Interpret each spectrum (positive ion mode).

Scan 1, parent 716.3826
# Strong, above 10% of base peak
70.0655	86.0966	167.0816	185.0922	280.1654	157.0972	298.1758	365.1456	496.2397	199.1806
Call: Ion C31H54N7O12+, likely [M+H]+ of C31H53N7O12; structure open. Class: Polypeptides. (p = 0.98). RT 169 s.
Peak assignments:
  298.1758 = C14H24N3O4+
  280.1654 = C14H22N3O3+
  199.1806 = C11H23N2O+
  185.0922 = C8H13N2O3+
  167.0816 = C8H11N2O2+
  157.0972 = C7H13N2O2+
  86.0966 = C5H12N+
  70.0655 = C4H8N+

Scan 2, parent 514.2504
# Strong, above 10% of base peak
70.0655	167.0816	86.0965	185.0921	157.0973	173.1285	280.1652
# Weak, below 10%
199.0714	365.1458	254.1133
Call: Ion C22H36N5O9+, likely [M+H]+ of C22H35N5O9; structure open. (p = 0.98). RT 168 s.
Peak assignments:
  365.1458 = C16H21N4O6+
  280.1652 = C14H22N3O3+
  254.1133 = C11H16N3O4+
  199.0714 = C8H11N2O4+
  185.0921 = C8H13N2O3+
  173.1285 = C8H17N2O2+
  167.0816 = C8H11N2O2+
  157.0973 = C7H13N2O2+
  86.0965 = C5H12N+
  70.0655 = C4H8N+

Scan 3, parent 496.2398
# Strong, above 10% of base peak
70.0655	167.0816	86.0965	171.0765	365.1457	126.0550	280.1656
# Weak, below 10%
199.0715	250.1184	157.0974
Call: Ion C22H34N5O8+, likely [M+H]+ of C22H33N5O8; structure open. (p = 0.93). RT 170 s.
Peak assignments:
  365.1457 = C16H21N4O6+
  280.1656 = C14H22N3O3+
  250.1184 = C12H16N3O3+
  199.0715 = C8H11N2O4+
  171.0765 = C7H11N2O3+
  167.0816 = C8H11N2O2+
  157.0974 = C7H13N2O2+
  126.0550 = C6H8NO2+
  86.0965 = C5H12N+
  70.0655 = C4H8N+

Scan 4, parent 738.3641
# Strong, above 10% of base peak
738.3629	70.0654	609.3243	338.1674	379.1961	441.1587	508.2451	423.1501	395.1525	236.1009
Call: Ion C31H53N7NaO12+, likely [M+Na]+ of C31H53N7O12; structure open. (p = 0.97). RT 169 s.
Peak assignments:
  738.3629 = C31H53N7NaO12+ precursor
  508.2451 = C28H34N3O6+
  236.1009 = C9H15N3NaO3+
  70.0654 = C4H8N+

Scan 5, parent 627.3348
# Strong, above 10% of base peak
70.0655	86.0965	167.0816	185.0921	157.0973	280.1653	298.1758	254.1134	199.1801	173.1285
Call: The ion is C28H47N6O10+. Class: Carboxylic acids and derivatives. (p = 0.97). RT 169 s.
Peak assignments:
  298.1758 = C14H24N3O4+
  280.1653 = C14H22N3O3+
  254.1134 = C11H16N3O4+
  199.1801 = C11H23N2O+
  185.0921 = C8H13N2O3+
  173.1285 = C8H17N2O2+
  167.0816 = C8H11N2O2+
  157.0973 = C7H13N2O2+
  86.0965 = C5H12N+
  70.0655 = C4H8N+

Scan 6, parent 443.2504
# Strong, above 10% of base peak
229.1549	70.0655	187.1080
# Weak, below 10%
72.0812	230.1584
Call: Ion C20H35N4O7+, likely [M+H]+ of C20H34N4O7; structure open. (p = 1.00). RT 157 s.
Peak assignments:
  229.1549 = C11H21N2O3+
  187.1080 = C8H15N2O3+
  72.0812 = C4H10N+
  70.0655 = C4H8N+
Structure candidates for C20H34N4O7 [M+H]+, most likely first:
  CC(C)CC(NC(=O)C1CCCN1C(=O)C(NC(=O)C(N)CC(=O)O)C(C)C)C(=O)O (in silico): 0.07
  CCC(C)C(NC(=O)C1CCCN1C(=O)C(NC(=O)C(N)CC(=O)O)C(C)C)C(=O)O (in silico): 0.04
  not listed: 0.89

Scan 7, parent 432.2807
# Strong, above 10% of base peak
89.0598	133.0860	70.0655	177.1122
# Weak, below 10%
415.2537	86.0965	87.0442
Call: The ion is C18H42NO10+. Class: Organooxygen compounds. (p = 1.00). RT 159 s.
Peak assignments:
  415.2537 = C18H39O10+ (loss of NH3)
  177.1122 = C8H17O4+
  133.0860 = C6H13O3+
  89.0598 = C4H9O2+
  87.0442 = C4H7O2+

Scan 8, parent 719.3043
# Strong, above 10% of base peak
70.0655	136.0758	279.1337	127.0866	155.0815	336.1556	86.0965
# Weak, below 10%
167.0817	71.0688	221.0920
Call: The ion is C36H43N6O10+. (p = 0.98). RT 167 s.
Peak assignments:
  336.1556 = C16H22N3O5+
  279.1337 = C14H19N2O4+
  221.0920 = C11H13N2O3+
  167.0817 = C8H11N2O2+
  155.0815 = C7H11N2O2+
  136.0758 = C8H10NO+
  127.0866 = C6H11N2O+
  86.0965 = C5H12N+
  70.0655 = C4H8N+

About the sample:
Source: Homo sapiens
Acquired on: Q Exactive
Time: 16:00 h
Material: saliva
Extract: 80% methanol
Title: SEED - Saliva Dataset
